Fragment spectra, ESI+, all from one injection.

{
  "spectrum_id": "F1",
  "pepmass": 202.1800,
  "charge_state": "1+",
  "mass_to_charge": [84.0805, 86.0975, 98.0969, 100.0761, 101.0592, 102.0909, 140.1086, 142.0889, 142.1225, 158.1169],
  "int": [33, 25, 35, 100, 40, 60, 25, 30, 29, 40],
  "label": ["C5H10N+", "", "C6H12N+", "C5H10NO+", "C5H9O2+", "C5H12NO+", "", "", "C8H16NO+", "C8H16NO2+"]
}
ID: Composition C11H24NO2+; not identified further. (p = 0.91). RT = 22 s

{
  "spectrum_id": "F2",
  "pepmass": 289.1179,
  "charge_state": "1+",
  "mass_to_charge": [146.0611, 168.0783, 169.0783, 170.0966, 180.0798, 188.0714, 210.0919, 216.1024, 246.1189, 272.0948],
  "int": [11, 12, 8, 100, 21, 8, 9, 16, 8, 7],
  "label": ["", "C9H12O3+•", "", "C12H12N+", "C13H10N+", "", "C14H12NO+", "C13H14NO2+", "", ""]
}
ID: Likely formula C15H16N2O4 ([M+H]+, ion C15H17N2O4+). (p = 0.94). RT = 157 s.
Candidates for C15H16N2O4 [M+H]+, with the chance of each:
O=C(O)CCC1NC(C(=O)O)Cc2c1[nH]c1ccccc21, p=49%
O=C(O)CCC1(C(=O)O)NCCc2c1[nH]c1ccccc21, p=9%
not listed, p=42%

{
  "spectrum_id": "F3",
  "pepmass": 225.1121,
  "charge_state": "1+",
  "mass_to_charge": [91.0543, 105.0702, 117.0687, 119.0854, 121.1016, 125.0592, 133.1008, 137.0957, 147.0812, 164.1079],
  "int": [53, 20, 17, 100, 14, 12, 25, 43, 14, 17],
  "label": ["C7H7+", "C8H9+", "", "C9H11+", "C9H13+", "C7H9O2+", "C10H13+", "C9H13O+", "C10H11O+", ""]
}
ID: Composition C12H17O4+; not identified further. (p = 1.00). RT = 185 s

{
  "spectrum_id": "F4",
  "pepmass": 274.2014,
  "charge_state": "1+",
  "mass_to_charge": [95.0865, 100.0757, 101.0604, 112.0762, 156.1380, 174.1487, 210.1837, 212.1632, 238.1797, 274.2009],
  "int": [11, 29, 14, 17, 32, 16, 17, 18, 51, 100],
  "label": ["", "C5H10NO+", "C5H9O2+", "C6H10NO+", "C9H18NO+", "C9H20NO2+", "", "", "C14H24NO2+", "precursor"]
}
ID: Likely formula C14H27NO4 ([M+H]+, ion C14H28NO4+). Class: Fatty Acyls. (p = 0.94). RT = 185 s.
Candidates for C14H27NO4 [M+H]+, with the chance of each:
O=C(O)CCCCCCCCNCCCCC(=O)O (in silico), p=15%
not listed, p=85%

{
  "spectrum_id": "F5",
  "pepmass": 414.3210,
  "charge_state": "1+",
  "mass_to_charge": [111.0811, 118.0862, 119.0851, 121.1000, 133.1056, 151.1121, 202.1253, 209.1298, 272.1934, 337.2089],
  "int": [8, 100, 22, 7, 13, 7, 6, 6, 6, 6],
  "label": ["C7H11O+", "C5H12NO2+", "C9H11+", "", "", "C10H15O+", "", "", "", ""]
}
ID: Composition C23H44NO5+; not identified further. (p = 0.95). RT = 307 s.
Candidates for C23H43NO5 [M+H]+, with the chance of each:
18-[[(1S)-1-carboxybutyl]amino]-18-oxooctadecanoic acid, CCCC(NC(=O)CCCCCCCCCCCCCCCCC(=O)O)C(=O)O, p=16%
CC(C)C(NC(=O)CCCCCCCCCCCCCCCCC(=O)O)C(=O)O (in silico), p=3%
not listed, p=81%

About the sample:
Organism or sample type: Ceratotherium simum simum
MS platform: maXis
Preparation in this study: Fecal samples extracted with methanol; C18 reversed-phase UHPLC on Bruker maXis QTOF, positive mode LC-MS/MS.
This injection: extract: methanol; material: feces; method: C18 UHPLC, Bruker maXis QTOF, positive mode
Project: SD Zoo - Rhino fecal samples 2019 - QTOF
